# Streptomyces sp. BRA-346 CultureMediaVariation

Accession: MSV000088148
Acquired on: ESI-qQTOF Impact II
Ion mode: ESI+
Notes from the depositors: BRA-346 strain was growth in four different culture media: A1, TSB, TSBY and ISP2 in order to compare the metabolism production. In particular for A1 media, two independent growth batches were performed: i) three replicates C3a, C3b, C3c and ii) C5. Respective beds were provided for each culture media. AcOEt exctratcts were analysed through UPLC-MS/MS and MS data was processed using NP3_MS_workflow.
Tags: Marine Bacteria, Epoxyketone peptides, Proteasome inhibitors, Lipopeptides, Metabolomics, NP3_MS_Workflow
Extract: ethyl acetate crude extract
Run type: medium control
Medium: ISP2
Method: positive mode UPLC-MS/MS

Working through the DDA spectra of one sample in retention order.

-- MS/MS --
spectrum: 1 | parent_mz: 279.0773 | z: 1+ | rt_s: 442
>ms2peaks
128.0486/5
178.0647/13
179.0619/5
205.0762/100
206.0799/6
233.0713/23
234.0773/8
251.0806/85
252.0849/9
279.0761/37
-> Ion C16H11N2O3+, likely [M+H]+ of C16H10N2O3; structure open. Estimated probability 0.95.
Structure candidates for C16H10N2O3 [M+H]+, most likely first: 1-(furan-3-yl)-9H-pyrido[3,4-b]indole-3-carboxylic acid, O=C(O)c1cc2c([nH]c3ccccc32)c(-c2ccoc2)n1: 0.24; Dehydroxymethylflazine, O=C(O)c1cc2c([nH]c3ccccc32)c(-c2ccco2)n1: 0.23; O=C(O)C(=O)c1c[nH]c2c1ccc1c3ccccc3[nH]c12: 0.04; 11-oxo-5,10-dihydroindolo[3,2-b]quinoline-9-carboxylic acid, O=C(O)c1cccc2c1[nH]c1c(=O)c3ccccc3[nH]c12: 0.03; something else: 0.46
Peaks: 128.0486: C9H6N+; 178.0647: C13H8N+; 205.0762: C14H9N2+; 233.0713: C15H9N2O+; 251.0806: C15H11N2O2+; 279.0761: C16H11N2O3+ precursor

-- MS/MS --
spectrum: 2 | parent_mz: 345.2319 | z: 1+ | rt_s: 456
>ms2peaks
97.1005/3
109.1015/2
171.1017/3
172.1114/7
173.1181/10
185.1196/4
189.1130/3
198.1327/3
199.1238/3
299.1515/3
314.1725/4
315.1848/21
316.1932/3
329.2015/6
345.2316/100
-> Ion formula C24H29N2+; adduct and structure open. Estimated probability 0.99.
Peaks: 97.1005: C7H13+; 109.1015: C8H13+; 172.1114: C12H14N+; 185.1196: C13H15N+•; 199.1238: C13H15N2+; 315.1848: C22H23N2+; 316.1932: C22H24N2+•; 329.2015: C23H25N2+; 345.2316: C24H29N2+ precursor

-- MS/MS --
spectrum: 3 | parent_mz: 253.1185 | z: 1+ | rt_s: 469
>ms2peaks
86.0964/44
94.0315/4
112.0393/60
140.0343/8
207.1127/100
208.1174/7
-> Ion C12H17N2O4+, likely [M+H]+ of C12H16N2O4; structure open. Class: Carboxylic acids and derivatives. Estimated probability 0.97.
Structure candidates for C12H16N2O4 [M+H]+, most likely first: CCC(C)C(NC(=O)c1ncccc1O)C(=O)O: 0.16; something else: 0.84
Peaks: 86.0964: C5H12N+; 112.0393: C5H6NO2+; 140.0343: C6H6NO3+; 207.1127: C11H15N2O2+

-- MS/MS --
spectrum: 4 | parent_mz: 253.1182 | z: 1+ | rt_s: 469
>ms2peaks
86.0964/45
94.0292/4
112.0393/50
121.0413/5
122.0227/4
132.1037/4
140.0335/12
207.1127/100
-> Ion C12H17N2O4+, likely [M+H]+ of C12H16N2O4; structure open. Class: Carboxylic acids and derivatives. Estimated probability 0.97.
Structure candidates for C12H16N2O4 [M+H]+, most likely first: CCC(C)C(NC(=O)c1ncccc1O)C(=O)O: 0.16; something else: 0.84
Peaks: 86.0964: C5H12N+; 94.0292: C5H4NO+; 112.0393: C5H6NO2+; 140.0335: C6H6NO3+; 207.1127: C11H15N2O2+

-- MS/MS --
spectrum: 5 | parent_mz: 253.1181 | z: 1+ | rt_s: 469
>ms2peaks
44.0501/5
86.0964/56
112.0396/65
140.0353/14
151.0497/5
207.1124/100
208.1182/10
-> Ion C12H17N2O4+, likely [M+H]+ of C12H16N2O4; structure open. Class: Carboxylic acids and derivatives. Estimated probability 0.98.
Structure candidates for C12H16N2O4 [M+H]+, most likely first: CCC(C)C(NC(=O)c1ncccc1O)C(=O)O: 0.16; something else: 0.84
Peaks: 44.0501: C2H6N+; 86.0964: C5H12N+; 112.0396: C5H6NO2+; 151.0497: C7H7N2O2+; 207.1124: C11H15N2O2+

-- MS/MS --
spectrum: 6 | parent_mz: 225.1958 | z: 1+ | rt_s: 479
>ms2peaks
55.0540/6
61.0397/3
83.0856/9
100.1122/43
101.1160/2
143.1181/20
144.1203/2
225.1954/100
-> C13H24N2O, seen as [M+H]+; assigned to Dicyclohexylurea, O=C(NC1CCCCC1)NC1CCCCC1. Class: Organic carbonic acids and derivatives. Estimated probability 0.98.
Structure candidates for C13H24N2O [M+H]+, most likely first: Dicyclohexylurea, O=C(NC1CCCCC1)NC1CCCCC1: 0.98; something else: 0.02
Peaks: 55.0540: C4H7+; 83.0856: C6H11+ (*C1CCCCC1); 100.1122: C6H14N+ (*NC1CCCCC1); 143.1181: C7H15N2O+ (*NC(=O)NC1CCCCC1); 225.1954: C13H25N2O+ precursor

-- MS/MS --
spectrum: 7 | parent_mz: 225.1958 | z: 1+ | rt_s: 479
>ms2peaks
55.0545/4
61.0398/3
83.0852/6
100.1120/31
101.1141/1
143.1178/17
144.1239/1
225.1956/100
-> C13H24N2O, seen as [M+H]+; assigned to Dicyclohexylurea, O=C(NC1CCCCC1)NC1CCCCC1. Class: Organic carbonic acids and derivatives. Estimated probability 0.98.
Structure candidates for C13H24N2O [M+H]+, most likely first: Dicyclohexylurea, O=C(NC1CCCCC1)NC1CCCCC1: 0.98; something else: 0.02
Peaks: 55.0545: C4H7+; 83.0852: C6H11+ (*C1CCCCC1); 100.1120: C6H14N+ (*NC1CCCCC1); 143.1178: C7H15N2O+ (*NC(=O)NC1CCCCC1); 225.1956: C13H25N2O+ precursor

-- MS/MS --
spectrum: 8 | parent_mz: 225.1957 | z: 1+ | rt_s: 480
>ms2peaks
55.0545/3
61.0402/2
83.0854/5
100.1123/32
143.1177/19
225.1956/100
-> C13H24N2O, seen as [M+H]+; assigned to Dicyclohexylurea, O=C(NC1CCCCC1)NC1CCCCC1. Class: Organic carbonic acids and derivatives. Estimated probability 0.98.
Structure candidates for C13H24N2O [M+H]+, most likely first: Dicyclohexylurea, O=C(NC1CCCCC1)NC1CCCCC1: 0.98; something else: 0.02
Peaks: 55.0545: C4H7+; 83.0854: C6H11+ (*C1CCCCC1); 100.1123: C6H14N+ (*NC1CCCCC1); 143.1177: C7H15N2O+ (*NC(=O)NC1CCCCC1); 225.1956: C13H25N2O+ precursor

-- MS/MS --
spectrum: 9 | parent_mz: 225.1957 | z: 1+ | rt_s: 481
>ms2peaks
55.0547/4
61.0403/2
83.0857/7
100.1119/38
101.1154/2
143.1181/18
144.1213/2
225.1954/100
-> C13H24N2O, seen as [M+H]+; assigned to Dicyclohexylurea, O=C(NC1CCCCC1)NC1CCCCC1. Class: Organic carbonic acids and derivatives. Estimated probability 0.98.
Structure candidates for C13H24N2O [M+H]+, most likely first: Dicyclohexylurea, O=C(NC1CCCCC1)NC1CCCCC1: 0.98; something else: 0.02
Peaks: 55.0547: C4H7+; 83.0857: C6H11+ (*C1CCCCC1); 100.1119: C6H14N+ (*NC1CCCCC1); 143.1181: C7H15N2O+ (*NC(=O)NC1CCCCC1); 225.1954: C13H25N2O+ precursor

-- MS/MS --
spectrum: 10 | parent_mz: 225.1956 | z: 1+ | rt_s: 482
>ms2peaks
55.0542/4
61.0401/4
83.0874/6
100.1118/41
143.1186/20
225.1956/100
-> C13H24N2O, seen as [M+H]+; assigned to Dicyclohexylurea, O=C(NC1CCCCC1)NC1CCCCC1. Class: Organic carbonic acids and derivatives. Estimated probability 0.99.
Structure candidates for C13H24N2O [M+H]+, most likely first: Dicyclohexylurea, O=C(NC1CCCCC1)NC1CCCCC1: 0.99; something else: 0.01
Peaks: 55.0542: C4H7+; 100.1118: C6H14N+ (*NC1CCCCC1); 143.1186: C7H15N2O+ (*NC(=O)NC1CCCCC1); 225.1956: C13H25N2O+ precursor

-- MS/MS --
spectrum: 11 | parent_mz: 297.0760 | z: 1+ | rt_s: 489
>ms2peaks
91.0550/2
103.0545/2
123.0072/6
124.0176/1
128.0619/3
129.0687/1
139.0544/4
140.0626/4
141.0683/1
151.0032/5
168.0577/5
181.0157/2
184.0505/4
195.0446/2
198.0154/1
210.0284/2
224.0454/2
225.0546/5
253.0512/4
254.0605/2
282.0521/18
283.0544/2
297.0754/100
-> Ion C17H13O5+, likely [M+H]+ of C17H12O5; structure open. Estimated probability 0.97.
Peaks: 91.0550: C7H7+; 103.0545: C8H7+; 128.0619: C10H8+•; 139.0544: C11H7+; 140.0626: C11H8+•; 168.0577: C12H8O+•; 195.0446: C13H7O2+; 225.0546: C14H9O3+; 282.0521: C16H10O5+•; 297.0754: C17H13O5+ precursor

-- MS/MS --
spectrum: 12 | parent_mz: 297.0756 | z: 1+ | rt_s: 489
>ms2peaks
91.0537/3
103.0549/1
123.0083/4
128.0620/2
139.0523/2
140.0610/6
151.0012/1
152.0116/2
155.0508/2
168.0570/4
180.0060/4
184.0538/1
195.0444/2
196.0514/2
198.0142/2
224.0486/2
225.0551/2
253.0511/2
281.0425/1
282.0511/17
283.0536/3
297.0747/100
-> Ion C17H13O5+, likely [M+H]+ of C17H12O5; structure open. Class: Flavonoids. Estimated probability 1.00.
Peaks: 91.0537: C7H7+; 103.0549: C8H7+; 128.0620: C10H8+•; 168.0570: C12H8O+•; 195.0444: C13H7O2+; 196.0514: C13H8O2+•; 225.0551: C14H9O3+; 282.0511: C16H10O5+•; 297.0747: C17H13O5+ precursor

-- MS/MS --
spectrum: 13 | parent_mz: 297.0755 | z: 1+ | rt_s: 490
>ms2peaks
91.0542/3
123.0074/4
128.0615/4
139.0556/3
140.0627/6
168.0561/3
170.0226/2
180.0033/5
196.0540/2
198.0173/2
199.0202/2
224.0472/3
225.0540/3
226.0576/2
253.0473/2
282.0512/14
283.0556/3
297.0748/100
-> Ion C17H13O5+, likely [M+H]+ of C17H12O5; structure open. Estimated probability 0.98.
Peaks: 91.0542: C7H7+; 128.0615: C10H8+•; 140.0627: C11H8+•; 168.0561: C12H8O+•; 224.0472: C14H8O3+•; 225.0540: C14H9O3+; 282.0512: C16H10O5+•; 297.0748: C17H13O5+ precursor

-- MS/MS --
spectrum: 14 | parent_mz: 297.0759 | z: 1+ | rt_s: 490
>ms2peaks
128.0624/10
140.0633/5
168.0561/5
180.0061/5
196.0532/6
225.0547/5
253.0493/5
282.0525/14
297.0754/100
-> Ion formula C17H13O5+; adduct and structure open. Estimated probability 0.94.
Structure candidates for C17H12O5 [M+H]+, most likely first: 5-Methoxy-6,7-methylenedioxyflavone, COc1c2c(cc3oc(-c4ccccc4)cc(=O)c13)OCO2: 0.11; 5-Methoxy-7,8-methylenedioxyflavone, COc1cc2c(c3oc(-c4ccccc4)cc(=O)c13)OCO2: 0.05; COc1c2c(cc3occ(-c4ccccc4)c(=O)c13)OCO2: 0.05; something else: 0.79
Peaks: 128.0624: C10H8+•; 168.0561: C12H8O+•; 225.0547: C14H9O3+; 253.0493: C15H9O4+; 282.0525: C16H10O5+•; 297.0754: C17H13O5+ precursor

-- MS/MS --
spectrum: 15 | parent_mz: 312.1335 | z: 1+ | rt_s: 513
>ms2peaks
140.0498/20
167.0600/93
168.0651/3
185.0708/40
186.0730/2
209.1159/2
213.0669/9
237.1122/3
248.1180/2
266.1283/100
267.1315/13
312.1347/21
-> Ion C17H18N3O3+, likely [M+H]+ of C17H17N3O3; structure open. Estimated probability 0.93.
Structure candidates for C17H17N3O3 [M+H]+, most likely first: CC(C)C(NC(=O)c1cc2c(cn1)[nH]c1ccccc12)C(=O)O: 0.31; CC(C)C(NC(=O)c1nccc2c1[nH]c1ccccc12)C(=O)O (in silico): 0.09; something else: 0.60
Peaks: 140.0498: C10H6N+; 167.0600: C11H7N2+; 185.0708: C11H9N2O+; 213.0669: C12H9N2O2+; 266.1283: C16H16N3O+; 312.1347: C17H18N3O3+ precursor

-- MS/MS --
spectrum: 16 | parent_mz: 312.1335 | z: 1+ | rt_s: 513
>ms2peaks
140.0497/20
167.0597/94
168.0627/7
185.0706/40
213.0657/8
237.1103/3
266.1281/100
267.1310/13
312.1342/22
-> Ion C17H18N3O3+, likely [M+H]+ of C17H17N3O3; structure open. Estimated probability 0.93.
Structure candidates for C17H17N3O3 [M+H]+, most likely first: CC(C)C(NC(=O)c1cc2c(cn1)[nH]c1ccccc12)C(=O)O: 0.31; CC(C)C(NC(=O)c1nccc2c1[nH]c1ccccc12)C(=O)O (in silico): 0.09; something else: 0.60
Peaks: 140.0497: C10H6N+; 167.0597: C11H7N2+; 185.0706: C11H9N2O+; 213.0657: C12H9N2O2+; 266.1281: C16H16N3O+; 312.1342: C17H18N3O3+ precursor

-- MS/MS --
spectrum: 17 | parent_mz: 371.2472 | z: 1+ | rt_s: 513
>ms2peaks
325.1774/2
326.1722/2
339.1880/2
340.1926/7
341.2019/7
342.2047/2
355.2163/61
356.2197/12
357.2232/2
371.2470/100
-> Ion formula C26H31N2+; adduct and structure open. Estimated probability 0.99.
Peaks: 341.2019: C24H25N2+; 355.2163: C25H27N2+; 371.2470: C26H31N2+ precursor

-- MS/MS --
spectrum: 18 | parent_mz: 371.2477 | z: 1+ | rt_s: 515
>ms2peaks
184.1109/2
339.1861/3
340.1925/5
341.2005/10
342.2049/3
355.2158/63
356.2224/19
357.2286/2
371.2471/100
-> Ion formula C26H31N2+; adduct and structure open. Estimated probability 0.99.
Peaks: 341.2005: C24H25N2+; 355.2158: C25H27N2+; 371.2471: C26H31N2+ precursor

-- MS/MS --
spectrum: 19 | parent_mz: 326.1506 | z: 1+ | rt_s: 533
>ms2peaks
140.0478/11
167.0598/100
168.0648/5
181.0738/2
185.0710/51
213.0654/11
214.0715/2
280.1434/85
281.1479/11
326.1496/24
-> Ion C18H20N3O3+, likely [M+H]+ of C18H19N3O3; structure open. Estimated probability 1.00.
Structure candidates for C18H19N3O3 [M+H]+, most likely first: CCC(C)C(NC(=O)c1cc2c(cn1)[nH]c1ccccc12)C(=O)O: 0.12; CCC(C)C(NC(=O)c1nccc2c1[nH]c1ccccc12)C(=O)O (in silico): 0.09; CC(C)CC(NC(=O)c1cc2c(cn1)[nH]c1ccccc12)C(=O)O: 0.05; something else: 0.74
Peaks: 140.0478: C7H8O3+•; 167.0598: C11H7N2+; 185.0710: C11H9N2O+; 213.0654: C12H9N2O2+; 280.1434: C17H18N3O+; 326.1496: C18H20N3O3+ precursor

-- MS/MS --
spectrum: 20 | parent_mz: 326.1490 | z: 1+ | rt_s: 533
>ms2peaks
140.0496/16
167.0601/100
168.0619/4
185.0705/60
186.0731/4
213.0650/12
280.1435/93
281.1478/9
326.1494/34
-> Ion C18H20N3O3+, likely [M+H]+ of C18H19N3O3; structure open. Estimated probability 1.00.
Structure candidates for C18H19N3O3 [M+H]+, most likely first: CCC(C)C(NC(=O)c1cc2c(cn1)[nH]c1ccccc12)C(=O)O: 0.12; CCC(C)C(NC(=O)c1nccc2c1[nH]c1ccccc12)C(=O)O (in silico): 0.09; CC(C)CC(NC(=O)c1cc2c(cn1)[nH]c1ccccc12)C(=O)O: 0.05; something else: 0.74
Peaks: 140.0496: C10H6N+; 167.0601: C11H7N2+; 185.0705: C11H9N2O+; 213.0650: C12H9N2O2+; 280.1435: C17H18N3O+; 326.1494: C18H20N3O3+ precursor
